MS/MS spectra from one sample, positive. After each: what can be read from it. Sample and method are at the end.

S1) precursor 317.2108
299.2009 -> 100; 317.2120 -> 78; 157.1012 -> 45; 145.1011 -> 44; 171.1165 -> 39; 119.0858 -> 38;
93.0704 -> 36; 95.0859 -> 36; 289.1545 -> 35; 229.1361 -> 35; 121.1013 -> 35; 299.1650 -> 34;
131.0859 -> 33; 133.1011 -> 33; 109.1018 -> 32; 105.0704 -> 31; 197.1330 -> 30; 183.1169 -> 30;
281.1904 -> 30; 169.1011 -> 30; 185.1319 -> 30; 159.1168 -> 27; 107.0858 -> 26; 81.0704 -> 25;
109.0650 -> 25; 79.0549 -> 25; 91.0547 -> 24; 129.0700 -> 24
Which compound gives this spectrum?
Composition C20H29O3+; not identified further. RT 7.0 min.
Peak formulas, by exact mass: m/z 317.2120 C20H29O3+ precursor; m/z 299.2009 C20H27O2+ (loss of H2O); m/z 281.1904 C20H25O+ (loss of 2 H2O); m/z 197.1330 C15H17+; m/z 185.1319 C14H17+; m/z 183.1169 C14H15+; m/z 171.1165 C13H15+; m/z 169.1011 C13H13+; m/z 157.1012 C12H13+; m/z 131.0859 C10H11+; m/z 129.0700 C10H9+; m/z 119.0858 C9H11+; m/z 109.1018 C8H13+; m/z 109.0650 C7H9O+; m/z 107.0858 C8H11+; m/z 105.0704 C8H9+; m/z 95.0859 C7H11+; m/z 93.0704 C7H9+; m/z 91.0547 C7H7+; m/z 81.0704 C6H9+; m/z 79.0549 C6H7+

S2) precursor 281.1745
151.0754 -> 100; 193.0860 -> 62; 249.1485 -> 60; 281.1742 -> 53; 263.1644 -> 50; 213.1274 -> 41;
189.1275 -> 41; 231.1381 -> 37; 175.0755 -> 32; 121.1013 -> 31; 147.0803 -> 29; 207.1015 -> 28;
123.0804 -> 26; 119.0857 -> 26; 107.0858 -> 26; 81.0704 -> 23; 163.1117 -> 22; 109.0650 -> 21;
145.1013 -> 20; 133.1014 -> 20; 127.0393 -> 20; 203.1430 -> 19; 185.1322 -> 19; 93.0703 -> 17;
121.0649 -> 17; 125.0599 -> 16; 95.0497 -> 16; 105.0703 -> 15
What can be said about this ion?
Composition C16H25O4+; not identified further. RT 7.1 min.
Peak formulas, by exact mass: m/z 281.1742 C16H25O4+ precursor; m/z 263.1644 C16H23O3+ (loss of H2O); m/z 249.1485 C15H21O3+ (loss of CH4O); m/z 231.1381 C15H19O2+ (loss of CH6O2); m/z 213.1274 C15H17O+ (loss of CH8O3); m/z 207.1015 C12H15O3+ (loss of C4H10O); m/z 203.1430 C14H19O+ (loss of C2H6O3); m/z 193.0860 C11H13O3+ (loss of C5H12O); m/z 189.1275 C13H17O+ (loss of C3H8O3); m/z 185.1322 C14H17+ (loss of C2H8O4); m/z 163.1117 C11H15O+; m/z 151.0754 C9H11O2+; m/z 147.0803 C10H11O+; m/z 127.0393 C6H7O3+; m/z 125.0599 C7H9O2+; m/z 123.0804 C8H11O+; m/z 121.0649 C8H9O+; m/z 119.0857 C9H11+; m/z 109.0650 C7H9O+; m/z 107.0858 C8H11+; m/z 105.0703 C8H9+; m/z 95.0497 C6H7O+; m/z 93.0703 C7H9+; m/z 81.0704 C6H9+

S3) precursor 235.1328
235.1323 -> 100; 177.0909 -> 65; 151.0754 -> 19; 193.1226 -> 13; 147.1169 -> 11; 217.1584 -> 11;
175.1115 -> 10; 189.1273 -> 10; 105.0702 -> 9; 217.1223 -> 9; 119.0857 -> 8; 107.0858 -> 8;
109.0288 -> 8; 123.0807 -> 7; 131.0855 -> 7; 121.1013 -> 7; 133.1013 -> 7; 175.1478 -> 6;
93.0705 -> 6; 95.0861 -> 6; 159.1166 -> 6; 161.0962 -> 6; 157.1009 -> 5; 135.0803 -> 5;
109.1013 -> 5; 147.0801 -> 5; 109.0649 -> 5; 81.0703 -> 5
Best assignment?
Likely formula C14H18O3 ([M+H]+, ion C14H19O3+). RT 7.1 min.
Peak formulas, by exact mass: m/z 235.1323 C14H19O3+ precursor; m/z 217.1223 C14H17O2+ (loss of H2O); m/z 193.1226 C12H17O2+ (loss of C2H2O); m/z 189.1273 C13H17O+ (loss of CH2O2); m/z 177.0909 C11H13O2+ (loss of C3H6O); m/z 175.1115 C12H15O+ (loss of C2H4O2); m/z 161.0962 C11H13O+ (loss of C3H6O2); m/z 157.1009 C12H13+ (loss of C2H6O3); m/z 151.0754 C9H11O2+ (loss of C5H8O); m/z 147.1169 C11H15+ (loss of C3H4O3); m/z 147.0801 C10H11O+ (loss of C4H8O2); m/z 131.0855 C10H11+; m/z 123.0807 C8H11O+; m/z 119.0857 C9H11+; m/z 109.1013 C8H13+; m/z 109.0649 C7H9O+; m/z 109.0288 C6H5O2+; m/z 107.0858 C8H11+; m/z 105.0702 C8H9+; m/z 95.0861 C7H11+; m/z 93.0705 C7H9+; m/z 81.0703 C6H9+

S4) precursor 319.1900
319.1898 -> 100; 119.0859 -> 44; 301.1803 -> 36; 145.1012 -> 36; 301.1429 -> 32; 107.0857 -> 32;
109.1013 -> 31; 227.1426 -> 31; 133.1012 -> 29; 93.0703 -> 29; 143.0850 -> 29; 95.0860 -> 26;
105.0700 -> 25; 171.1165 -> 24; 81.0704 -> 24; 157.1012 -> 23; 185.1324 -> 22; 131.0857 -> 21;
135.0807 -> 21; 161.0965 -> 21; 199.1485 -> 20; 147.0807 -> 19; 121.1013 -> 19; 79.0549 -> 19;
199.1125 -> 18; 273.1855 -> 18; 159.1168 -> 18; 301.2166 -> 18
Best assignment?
Composition C19H27O4+; not identified further. RT 7.2 min.
Peak formulas, by exact mass: m/z 319.1898 C19H27O4+ precursor; m/z 301.1803 C19H25O3+ (loss of H2O); m/z 273.1855 C18H25O2+ (loss of CH2O2); m/z 227.1426 C16H19O+ (loss of C3H8O3); m/z 199.1485 C15H19+; m/z 199.1125 C14H15O+; m/z 185.1324 C14H17+; m/z 171.1165 C13H15+; m/z 161.0965 C11H13O+; m/z 157.1012 C12H13+; m/z 147.0807 C10H11O+; m/z 143.0850 C11H11+; m/z 131.0857 C10H11+; m/z 119.0859 C9H11+; m/z 109.1013 C8H13+; m/z 107.0857 C8H11+; m/z 105.0700 C8H9+; m/z 95.0860 C7H11+; m/z 93.0703 C7H9+; m/z 81.0704 C6H9+; m/z 79.0549 C6H7+

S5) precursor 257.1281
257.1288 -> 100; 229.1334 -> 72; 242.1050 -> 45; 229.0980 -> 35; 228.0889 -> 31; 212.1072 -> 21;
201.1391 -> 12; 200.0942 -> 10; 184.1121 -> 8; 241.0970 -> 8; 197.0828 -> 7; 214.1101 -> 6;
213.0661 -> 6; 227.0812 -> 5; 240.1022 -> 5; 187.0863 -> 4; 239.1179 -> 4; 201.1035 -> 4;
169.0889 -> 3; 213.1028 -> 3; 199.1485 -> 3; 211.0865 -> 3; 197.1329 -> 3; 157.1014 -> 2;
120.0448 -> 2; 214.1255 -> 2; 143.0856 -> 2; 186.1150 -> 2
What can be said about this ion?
Composition C15H17N2O2+; not identified further. Possibly formed in the source. RT 7.2 min.
Peak formulas, by exact mass: m/z 257.1288 C15H17N2O2+ precursor; m/z 242.1050 C14H14N2O2+•; m/z 241.0970 C14H13N2O2+ (loss of CH4); m/z 240.1022 C15H14NO2+ (loss of NH3); m/z 239.1179 C15H15N2O+ (loss of H2O); m/z 229.1334 C14H17N2O+ (loss of CO); m/z 229.0980 C13H13N2O2+ (loss of C2H4); m/z 228.0889 C13H12N2O2+•; m/z 227.0812 C13H11N2O2+ (loss of C2H6); m/z 213.0661 C12H9N2O2+ (loss of C3H8); m/z 212.1072 C14H14NO+ (loss of CH3NO); m/z 201.1391 C13H17N2+ (loss of C2O2); m/z 201.1035 C12H13N2O+ (loss of C3H4O); m/z 200.0942 C12H12N2O+•; m/z 187.0863 C11H11N2O+ (loss of C4H6O); m/z 184.1121 C13H14N+ (loss of C2H3NO2)

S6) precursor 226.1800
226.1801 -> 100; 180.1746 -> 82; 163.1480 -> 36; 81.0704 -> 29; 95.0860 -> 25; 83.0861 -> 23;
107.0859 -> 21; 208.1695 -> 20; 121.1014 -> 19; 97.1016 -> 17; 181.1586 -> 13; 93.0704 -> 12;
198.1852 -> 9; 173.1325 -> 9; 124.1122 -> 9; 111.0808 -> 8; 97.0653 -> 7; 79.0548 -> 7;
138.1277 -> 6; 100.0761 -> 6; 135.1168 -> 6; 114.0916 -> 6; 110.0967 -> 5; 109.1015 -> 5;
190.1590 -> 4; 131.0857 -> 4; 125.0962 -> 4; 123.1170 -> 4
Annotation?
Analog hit: Brassylic acid | O=C(O)CCCCCCCCCCCC(=O)O | [M+H-H2O]+ | delta -0.9840 | +HN -O. Ion formula C13H24NO2+. Reads as O replaced by NH (such as acid to amide). The link is tentative. RT 7.4 min.
Peak formulas, by exact mass: m/z 226.1801 C13H24NO2+ precursor; m/z 208.1695 C13H22NO+ (loss of H2O); m/z 190.1590 C13H20N+ (loss of 2 H2O); m/z 181.1586 C12H21O+ (loss of CH3NO); m/z 180.1746 C12H22N+ (loss of CH2O2); m/z 173.1325 C13H17+ (loss of 2 H2O + NH3); m/z 163.1480 C12H19+ (loss of CH5NO2); m/z 138.1277 C9H16N+ (loss of C4H8O2); m/z 135.1168 C10H15+ (loss of C3H9NO2); m/z 131.0857 C10H11+ (loss of C3H13NO2); m/z 125.0962 C8H13O+; m/z 124.1122 C8H14N+; m/z 123.1170 C9H15+; m/z 114.0916 C6H12NO+; m/z 111.0808 C7H11O+; m/z 110.0967 C7H12N+; m/z 109.1015 C8H13+; m/z 107.0859 C8H11+; m/z 100.0761 C5H10NO+; m/z 97.1016 C7H13+; m/z 97.0653 C6H9O+; m/z 95.0860 C7H11+; m/z 93.0704 C7H9+; m/z 83.0861 C6H11+; m/z 81.0704 C6H9+; m/z 79.0548 C6H7+

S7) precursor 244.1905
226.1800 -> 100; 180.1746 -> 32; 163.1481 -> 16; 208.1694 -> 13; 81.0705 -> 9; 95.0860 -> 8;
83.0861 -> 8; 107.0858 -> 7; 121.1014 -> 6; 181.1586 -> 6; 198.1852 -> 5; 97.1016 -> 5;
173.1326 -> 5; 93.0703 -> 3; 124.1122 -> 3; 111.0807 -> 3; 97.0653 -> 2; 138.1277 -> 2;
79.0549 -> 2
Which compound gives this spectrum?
Likely formula C13H25NO3 ([M+H]+, ion C13H26NO3+). RT 7.4 min.
Peak formulas, by exact mass: m/z 226.1800 C13H24NO2+ (loss of H2O); m/z 208.1694 C13H22NO+ (loss of 2 H2O); m/z 198.1852 C12H24NO+ (loss of CH2O2); m/z 181.1586 C12H21O+ (loss of CH5NO2); m/z 180.1746 C12H22N+ (loss of CH2O2 + H2O); m/z 173.1326 C13H17+ (loss of H9NO3); m/z 163.1481 C12H19+ (loss of CH7NO3); m/z 107.0858 C8H11+; m/z 97.1016 C7H13+; m/z 95.0860 C7H11+; m/z 83.0861 C6H11+; m/z 81.0705 C6H9+
Possible structures for C13H25NO3 [M+H]+ (probability): 13-amino-13-oxotridecanoic acid, NC(=O)CCCCCCCCCCCC(=O)O (in silico) 0.21; none of these 0.79

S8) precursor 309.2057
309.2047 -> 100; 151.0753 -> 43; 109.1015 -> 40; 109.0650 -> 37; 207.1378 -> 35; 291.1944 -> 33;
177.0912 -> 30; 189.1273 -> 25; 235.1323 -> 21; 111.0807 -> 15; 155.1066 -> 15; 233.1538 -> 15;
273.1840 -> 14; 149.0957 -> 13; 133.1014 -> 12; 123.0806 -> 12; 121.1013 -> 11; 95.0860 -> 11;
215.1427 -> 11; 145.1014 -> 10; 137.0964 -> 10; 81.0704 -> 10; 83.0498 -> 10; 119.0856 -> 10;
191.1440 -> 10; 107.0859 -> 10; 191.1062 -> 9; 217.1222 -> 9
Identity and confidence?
Composition C18H29O4+; not identified further. Another ion of the same compound would help confirm this. RT 7.4 min.
Peak formulas, by exact mass: m/z 309.2047 C18H29O4+ precursor; m/z 233.1538 C15H21O2+ (loss of C3H8O2); m/z 215.1427 C15H19O+ (loss of C3H10O3); m/z 207.1378 C13H19O2+; m/z 191.1440 C13H19O+; m/z 191.1062 C12H15O2+; m/z 189.1273 C13H17O+; m/z 177.0912 C11H13O2+; m/z 155.1066 C9H15O2+; m/z 151.0753 C9H11O2+; m/z 149.0957 C10H13O+; m/z 137.0964 C9H13O+; m/z 123.0806 C8H11O+; m/z 119.0856 C9H11+; m/z 111.0807 C7H11O+; m/z 109.1015 C8H13+; m/z 109.0650 C7H9O+; m/z 107.0859 C8H11+; m/z 95.0860 C7H11+; m/z 83.0498 C5H7O+; m/z 81.0704 C6H9+

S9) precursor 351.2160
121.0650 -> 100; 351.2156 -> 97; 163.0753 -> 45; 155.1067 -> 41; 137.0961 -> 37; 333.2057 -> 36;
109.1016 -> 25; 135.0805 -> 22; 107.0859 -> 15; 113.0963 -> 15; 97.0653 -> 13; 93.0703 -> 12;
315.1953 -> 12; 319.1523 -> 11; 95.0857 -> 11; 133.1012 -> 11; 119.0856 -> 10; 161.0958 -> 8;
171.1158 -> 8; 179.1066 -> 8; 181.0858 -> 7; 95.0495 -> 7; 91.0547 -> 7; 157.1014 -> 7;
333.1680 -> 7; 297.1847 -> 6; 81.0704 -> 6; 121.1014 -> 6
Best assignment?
Composition C20H31O5+; not identified further. RT 7.4 min.
Peak formulas, by exact mass: m/z 351.2156 C20H31O5+ precursor; m/z 333.2057 C20H29O4+ (loss of H2O); m/z 315.1953 C20H27O3+ (loss of 2 H2O); m/z 297.1847 C20H25O2+ (loss of 3 H2O); m/z 181.0858 C10H13O3+; m/z 179.1066 C11H15O2+; m/z 163.0753 C10H11O2+; m/z 161.0958 C11H13O+; m/z 157.1014 C12H13+; m/z 155.1067 C9H15O2+; m/z 137.0961 C9H13O+; m/z 121.0650 C8H9O+; m/z 119.0856 C9H11+; m/z 113.0963 C7H13O+; m/z 109.1016 C8H13+; m/z 107.0859 C8H11+; m/z 97.0653 C6H9O+; m/z 95.0857 C7H11+; m/z 95.0495 C6H7O+; m/z 93.0703 C7H9+; m/z 91.0547 C7H7+; m/z 81.0704 C6H9+

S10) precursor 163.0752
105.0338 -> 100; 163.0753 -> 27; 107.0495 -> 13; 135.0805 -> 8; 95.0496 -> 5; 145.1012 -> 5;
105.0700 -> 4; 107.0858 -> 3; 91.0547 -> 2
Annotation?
Composition C10H11O2+; not identified further. RT 7.5 min.
Peak formulas, by exact mass: m/z 163.0753 C10H11O2+ precursor; m/z 107.0495 C7H7O+ (loss of C3H4O); m/z 105.0338 C7H5O+ (loss of C3H6O); m/z 95.0496 C6H7O+ (loss of C4H4O)

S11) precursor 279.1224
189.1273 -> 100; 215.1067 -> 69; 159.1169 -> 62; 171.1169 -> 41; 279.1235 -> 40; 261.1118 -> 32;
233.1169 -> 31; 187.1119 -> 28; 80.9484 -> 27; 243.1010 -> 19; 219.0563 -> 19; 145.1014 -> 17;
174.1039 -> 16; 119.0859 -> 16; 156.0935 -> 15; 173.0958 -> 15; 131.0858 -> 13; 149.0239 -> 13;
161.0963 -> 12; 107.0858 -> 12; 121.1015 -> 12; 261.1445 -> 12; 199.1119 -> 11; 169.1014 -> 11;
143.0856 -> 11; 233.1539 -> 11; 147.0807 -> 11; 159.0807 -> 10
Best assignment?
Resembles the [M+H]+ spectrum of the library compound (CC1C(=O)OC2C1CCC1(C)C(=O)C(=O)C(O)C(C)C21, m/z 281.1384); the precursor differs by -H2. So [M+H]+ of C15H18O5. The formula is firmer than the structure. RT 7.7 min.
Peak formulas, by exact mass: m/z 279.1235 C15H19O5+ precursor; m/z 261.1118 C15H17O4+ (loss of H2O); m/z 243.1010 C15H15O3+ (loss of 2 H2O); m/z 233.1169 C14H17O3+ (loss of CH2O2); m/z 215.1067 C14H15O2+ (loss of CH2O2 + H2O); m/z 199.1119 C14H15O+ (loss of CH4O4); m/z 189.1273 C13H17O+ (loss of C2H2O4); m/z 187.1119 C13H15O+ (loss of C2H4O4); m/z 174.1039 C12H14O+•; m/z 173.0958 C12H13O+; m/z 171.1169 C13H15+; m/z 169.1014 C13H13+; m/z 161.0963 C11H13O+; m/z 159.0807 C11H11O+; m/z 156.0935 C12H12+•; m/z 147.0807 C10H11O+; m/z 143.0856 C11H11+; m/z 131.0858 C10H11+; m/z 119.0859 C9H11+; m/z 107.0858 C8H11+

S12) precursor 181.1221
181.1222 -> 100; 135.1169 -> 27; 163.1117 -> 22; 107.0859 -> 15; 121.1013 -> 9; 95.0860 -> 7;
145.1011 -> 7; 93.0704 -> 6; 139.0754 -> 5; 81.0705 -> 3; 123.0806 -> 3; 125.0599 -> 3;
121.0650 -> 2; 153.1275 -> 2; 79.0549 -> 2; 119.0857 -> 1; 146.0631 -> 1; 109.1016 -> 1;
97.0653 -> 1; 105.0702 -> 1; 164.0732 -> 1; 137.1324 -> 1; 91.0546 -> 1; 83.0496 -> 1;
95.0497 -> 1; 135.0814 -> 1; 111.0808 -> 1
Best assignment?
Level 2: Dihydroactinidiolide | C11H16O2 | [M+H]+ | CC1(C)CCCC2(C)OC(=O)C=C12. RT 7.7 min.
Peak formulas, by exact mass: m/z 181.1222 C11H17O2+ precursor; m/z 163.1117 C11H15O+ (loss of H2O); m/z 153.1275 C10H17O+ (loss of CO); m/z 139.0754 C8H11O2+ (loss of C3H6); m/z 137.1324 C10H17+ (loss of CO2); m/z 135.1169 C10H15+ (loss of CH2O2); m/z 125.0599 C7H9O2+ (loss of C4H8); m/z 123.0806 C8H11O+ (loss of C3H6O); m/z 121.0650 C8H9O+ (loss of C3H8O); m/z 119.0857 C9H11+ (loss of C2H6O2); m/z 109.1016 C8H13+ (loss of C3H4O2); m/z 107.0859 C8H11+ (loss of C3H6O2); m/z 105.0702 C8H9+ (loss of C3H8O2); m/z 97.0653 C6H9O+ (loss of C5H8O); m/z 95.0860 C7H11+ (loss of C4H6O2); m/z 93.0704 C7H9+ (loss of C4H8O2); m/z 91.0546 C7H7+ (loss of C4H10O2); m/z 81.0705 C6H9+; m/z 79.0549 C6H7+

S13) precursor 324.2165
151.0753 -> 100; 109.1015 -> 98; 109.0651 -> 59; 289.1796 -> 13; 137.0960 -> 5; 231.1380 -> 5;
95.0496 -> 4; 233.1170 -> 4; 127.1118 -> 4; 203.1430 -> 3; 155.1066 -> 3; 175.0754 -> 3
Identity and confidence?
Composition C18H30NO4+; not identified further. RT 7.8 min.
Peak formulas, by exact mass: m/z 289.1796 C18H25O3+ (loss of H2O + NH3); m/z 231.1380 C15H19O2+ (loss of C3H11NO2); m/z 151.0753 C9H11O2+; m/z 137.0960 C9H13O+; m/z 109.1015 C8H13+; m/z 109.0651 C7H9O+; m/z 95.0496 C6H7O+

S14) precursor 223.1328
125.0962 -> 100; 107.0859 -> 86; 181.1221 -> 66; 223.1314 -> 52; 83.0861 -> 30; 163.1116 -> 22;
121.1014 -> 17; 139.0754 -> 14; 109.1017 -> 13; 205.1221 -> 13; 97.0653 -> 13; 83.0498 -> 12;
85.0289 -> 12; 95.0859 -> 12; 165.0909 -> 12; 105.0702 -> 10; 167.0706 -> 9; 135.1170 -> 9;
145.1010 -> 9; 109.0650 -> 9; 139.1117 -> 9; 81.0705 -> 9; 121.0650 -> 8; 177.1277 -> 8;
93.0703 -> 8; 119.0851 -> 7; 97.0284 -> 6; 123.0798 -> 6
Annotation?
Unassigned. RT 7.8 min.

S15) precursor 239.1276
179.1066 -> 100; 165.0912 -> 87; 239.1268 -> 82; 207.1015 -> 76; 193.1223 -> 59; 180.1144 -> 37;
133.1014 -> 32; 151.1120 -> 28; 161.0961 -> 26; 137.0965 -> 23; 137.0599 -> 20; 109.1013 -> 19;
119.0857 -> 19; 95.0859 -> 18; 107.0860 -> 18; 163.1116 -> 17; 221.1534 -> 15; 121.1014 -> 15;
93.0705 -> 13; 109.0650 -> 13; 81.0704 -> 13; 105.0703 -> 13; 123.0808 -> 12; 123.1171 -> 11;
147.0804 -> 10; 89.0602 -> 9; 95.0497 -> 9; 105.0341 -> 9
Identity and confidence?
Likely formula C13H18O4 ([M+H]+, ion C13H19O4+). RT 7.9 min.
Peak formulas, by exact mass: m/z 239.1268 C13H19O4+ precursor; m/z 207.1015 C12H15O3+ (loss of CH4O); m/z 193.1223 C12H17O2+ (loss of CH2O2); m/z 180.1144 C11H16O2+•; m/z 179.1066 C11H15O2+ (loss of C2H4O2); m/z 165.0912 C10H13O2+ (loss of C3H6O2); m/z 163.1116 C11H15O+ (loss of C2H4O3); m/z 161.0961 C11H13O+ (loss of C2H6O3); m/z 151.1120 C10H15O+ (loss of C3H4O3); m/z 147.0804 C10H11O+ (loss of C3H8O3); m/z 137.0965 C9H13O+; m/z 137.0599 C8H9O2+; m/z 123.1171 C9H15+; m/z 123.0808 C8H11O+; m/z 119.0857 C9H11+; m/z 109.1013 C8H13+; m/z 109.0650 C7H9O+; m/z 107.0860 C8H11+; m/z 105.0703 C8H9+; m/z 105.0341 C7H5O+; m/z 95.0859 C7H11+; m/z 95.0497 C6H7O+; m/z 93.0705 C7H9+; m/z 89.0602 C4H9O2+; m/z 81.0704 C6H9+

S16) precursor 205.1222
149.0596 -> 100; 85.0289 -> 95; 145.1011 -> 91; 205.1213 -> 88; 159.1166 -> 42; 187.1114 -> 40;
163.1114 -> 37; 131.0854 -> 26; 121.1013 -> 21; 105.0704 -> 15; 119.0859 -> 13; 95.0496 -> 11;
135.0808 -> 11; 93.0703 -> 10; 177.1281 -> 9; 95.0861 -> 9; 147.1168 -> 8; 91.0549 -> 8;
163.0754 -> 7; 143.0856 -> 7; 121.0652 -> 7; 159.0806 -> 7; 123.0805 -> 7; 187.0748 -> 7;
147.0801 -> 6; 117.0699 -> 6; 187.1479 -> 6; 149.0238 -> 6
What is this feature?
Composition C13H17O2+; not identified further. RT 7.9 min.
Peak formulas, by exact mass: m/z 205.1213 C13H17O2+ precursor; m/z 187.1114 C13H15O+ (loss of H2O); m/z 177.1281 C12H17O+ (loss of CO); m/z 163.1114 C11H15O+ (loss of C2H2O); m/z 163.0754 C10H11O2+ (loss of C3H6); m/z 159.0806 C11H11O+ (loss of C2H6O); m/z 149.0596 C9H9O2+ (loss of C4H8); m/z 147.1168 C11H15+ (loss of C2H2O2); m/z 147.0801 C10H11O+ (loss of C3H6O); m/z 143.0856 C11H11+ (loss of C2H6O2); m/z 131.0854 C10H11+ (loss of C3H6O2); m/z 123.0805 C8H11O+ (loss of C5H6O); m/z 121.0652 C8H9O+ (loss of C5H8O); m/z 119.0859 C9H11+ (loss of C4H6O2); m/z 117.0699 C9H9+ (loss of C4H8O2); m/z 105.0704 C8H9+; m/z 95.0861 C7H11+; m/z 95.0496 C6H7O+; m/z 93.0703 C7H9+; m/z 91.0549 C7H7+; m/z 85.0289 C4H5O2+

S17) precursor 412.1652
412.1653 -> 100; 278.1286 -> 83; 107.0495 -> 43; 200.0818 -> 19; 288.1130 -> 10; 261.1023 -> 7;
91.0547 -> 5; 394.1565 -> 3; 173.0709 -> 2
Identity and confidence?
Putatively Coelenteramide (C25H21N3O3, [M+H]+): O=C(Cc1ccc(O)cc1)Nc1ncc(-c2ccc(O)cc2)nc1Cc1ccccc1. RT 7.9 min.
Peak formulas, by exact mass: m/z 412.1653 C25H22N3O3+ precursor; m/z 394.1565 C25H20N3O2+ (loss of H2O); m/z 288.1130 C18H14N3O+; m/z 278.1286 C17H16N3O+ (piece *Nc1ncc(-c2ccc(O)cc2)nc1Cc1ccccc1); m/z 261.1023 C17H13N2O+ (piece *c1ncc(-c2ccc(O)cc2)nc1Cc1ccccc1); m/z 200.0818 C11H10N3O+; m/z 107.0495 C7H7O+ hydroxybenzyl; m/z 91.0547 C7H7+ benzyl/tropylium

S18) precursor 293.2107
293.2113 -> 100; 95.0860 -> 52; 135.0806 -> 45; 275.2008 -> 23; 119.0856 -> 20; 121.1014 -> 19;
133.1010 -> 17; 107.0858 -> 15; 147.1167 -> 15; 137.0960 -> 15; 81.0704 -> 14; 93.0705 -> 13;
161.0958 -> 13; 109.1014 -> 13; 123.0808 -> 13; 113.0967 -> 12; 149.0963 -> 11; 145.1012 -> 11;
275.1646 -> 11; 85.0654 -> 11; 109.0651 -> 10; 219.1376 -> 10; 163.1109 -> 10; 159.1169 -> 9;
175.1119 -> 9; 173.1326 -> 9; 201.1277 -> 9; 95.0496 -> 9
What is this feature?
Composition C18H29O3+; not identified further. RT 8.0 min.
Peak formulas, by exact mass: m/z 293.2113 C18H29O3+ precursor; m/z 275.2008 C18H27O2+ (loss of H2O); m/z 219.1376 C14H19O2+ (loss of C4H10O); m/z 175.1119 C12H15O+; m/z 173.1326 C13H17+; m/z 161.0958 C11H13O+; m/z 149.0963 C10H13O+; m/z 147.1167 C11H15+; m/z 137.0960 C9H13O+; m/z 123.0808 C8H11O+; m/z 119.0856 C9H11+; m/z 113.0967 C7H13O+; m/z 109.1014 C8H13+; m/z 109.0651 C7H9O+; m/z 107.0858 C8H11+; m/z 95.0860 C7H11+; m/z 95.0496 C6H7O+; m/z 93.0705 C7H9+; m/z 85.0654 C5H9O+; m/z 81.0704 C6H9+

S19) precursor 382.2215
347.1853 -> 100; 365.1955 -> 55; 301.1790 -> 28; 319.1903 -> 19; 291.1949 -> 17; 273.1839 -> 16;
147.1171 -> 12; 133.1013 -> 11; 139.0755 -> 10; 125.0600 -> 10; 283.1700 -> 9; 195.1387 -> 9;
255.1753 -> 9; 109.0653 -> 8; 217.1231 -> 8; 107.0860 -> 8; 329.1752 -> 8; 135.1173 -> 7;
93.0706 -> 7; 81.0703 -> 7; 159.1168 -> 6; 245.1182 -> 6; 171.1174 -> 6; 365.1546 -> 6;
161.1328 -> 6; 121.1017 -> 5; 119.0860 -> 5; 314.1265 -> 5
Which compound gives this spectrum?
Likely formula C20H28O6 ([M+NH4]+, ion C20H32NO6+). RT 8.0 min.
Peak formulas, by exact mass: m/z 365.1955 C20H29O6+ (loss of NH3); m/z 347.1853 C20H27O5+ (loss of H2O + NH3); m/z 329.1752 C20H25O4+ (loss of 2 H2O + NH3); m/z 319.1903 C19H27O4+ (loss of CH5NO2); m/z 283.1700 C19H23O2+ (loss of CH9NO4); m/z 255.1753 C18H23O+; m/z 217.1231 C14H17O2+; m/z 195.1387 C12H19O2+; m/z 171.1174 C13H15+; m/z 161.1328 C12H17+; m/z 147.1171 C11H15+; m/z 139.0755 C8H11O2+; m/z 135.1173 C10H15+; m/z 125.0600 C7H9O2+; m/z 119.0860 C9H11+; m/z 109.0653 C7H9O+; m/z 107.0860 C8H11+; m/z 93.0706 C7H9+; m/z 81.0703 C6H9+

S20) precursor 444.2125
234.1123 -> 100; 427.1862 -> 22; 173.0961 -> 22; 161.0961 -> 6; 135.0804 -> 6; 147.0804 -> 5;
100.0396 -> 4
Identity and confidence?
Composition C23H30N3O6+; not identified further. RT 8.0 min.
Peak formulas, by exact mass: m/z 427.1862 C23H27N2O6+ (loss of NH3); m/z 234.1123 C13H16NO3+; m/z 173.0961 C12H13O+; m/z 161.0961 C11H13O+; m/z 147.0804 C10H11O+

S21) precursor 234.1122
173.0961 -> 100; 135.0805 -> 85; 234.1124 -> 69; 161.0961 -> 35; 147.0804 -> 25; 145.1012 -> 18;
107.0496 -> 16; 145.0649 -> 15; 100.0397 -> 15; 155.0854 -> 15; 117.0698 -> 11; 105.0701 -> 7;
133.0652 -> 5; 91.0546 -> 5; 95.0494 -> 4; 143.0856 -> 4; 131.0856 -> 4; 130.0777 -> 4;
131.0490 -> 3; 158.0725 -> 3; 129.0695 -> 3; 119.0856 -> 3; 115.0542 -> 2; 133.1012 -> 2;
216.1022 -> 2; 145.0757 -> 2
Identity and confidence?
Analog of Metaxalone (Cc1cc(C)cc(OCC2CNC(=O)O2)c1); mass difference +12.0000, +C. That gives C13H15NO3 ([M+H]+). The formula is firmer than the structure. Co-elutes with S20, which gives this ion as a fragment: possibly formed in the source. RT 8.0 min.
Peak formulas, by exact mass: m/z 234.1124 C13H16NO3+ precursor; m/z 173.0961 C12H13O+ (loss of CH3NO2); m/z 161.0961 C11H13O+ (loss of C2H3NO2); m/z 155.0854 C12H11+ (loss of CH5NO3); m/z 147.0804 C10H11O+ (loss of C3H5NO2); m/z 145.0649 C10H9O+ (loss of C3H7NO2); m/z 143.0856 C11H11+ (loss of C2H5NO3); m/z 131.0856 C10H11+; m/z 131.0490 C9H7O+; m/z 129.0695 C10H9+; m/z 119.0856 C9H11+; m/z 117.0698 C9H9+; m/z 115.0542 C9H7+; m/z 107.0496 C7H7O+; m/z 105.0701 C8H9+; m/z 100.0397 C4H6NO2+; m/z 95.0494 C6H7O+; m/z 91.0546 C7H7+

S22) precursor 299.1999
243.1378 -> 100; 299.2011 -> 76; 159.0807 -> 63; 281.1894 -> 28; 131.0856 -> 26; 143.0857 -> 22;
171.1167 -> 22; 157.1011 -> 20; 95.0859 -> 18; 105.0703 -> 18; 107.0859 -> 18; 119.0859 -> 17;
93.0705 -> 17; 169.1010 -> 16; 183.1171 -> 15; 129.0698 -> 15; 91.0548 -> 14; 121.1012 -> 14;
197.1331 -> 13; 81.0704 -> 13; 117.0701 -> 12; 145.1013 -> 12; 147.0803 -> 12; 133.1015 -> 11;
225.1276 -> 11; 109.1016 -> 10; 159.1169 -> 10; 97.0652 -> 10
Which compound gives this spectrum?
Tentative composition C20H27O2+. RT 8.1 min.
Peak formulas, by exact mass: m/z 299.2011 C20H27O2+ precursor; m/z 243.1378 C16H19O2+ (loss of C4H8); m/z 225.1276 C16H17O+ (loss of C4H10O); m/z 197.1331 C15H17+; m/z 183.1171 C14H15+; m/z 171.1167 C13H15+; m/z 169.1010 C13H13+; m/z 159.0807 C11H11O+; m/z 157.1011 C12H13+; m/z 147.0803 C10H11O+; m/z 143.0857 C11H11+; m/z 131.0856 C10H11+; m/z 129.0698 C10H9+; m/z 119.0859 C9H11+; m/z 117.0701 C9H9+; m/z 109.1016 C8H13+; m/z 107.0859 C8H11+; m/z 105.0703 C8H9+; m/z 97.0652 C6H9O+; m/z 95.0859 C7H11+; m/z 93.0705 C7H9+; m/z 91.0548 C7H7+; m/z 81.0704 C6H9+

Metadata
Source given for the study: environmental samples
Mass spectrometer: Q Exactive
Preparation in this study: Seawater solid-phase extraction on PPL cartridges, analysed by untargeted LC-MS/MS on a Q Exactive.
Material: coastal sea water DOM
Extract: PPL solid-phase extraction
Study: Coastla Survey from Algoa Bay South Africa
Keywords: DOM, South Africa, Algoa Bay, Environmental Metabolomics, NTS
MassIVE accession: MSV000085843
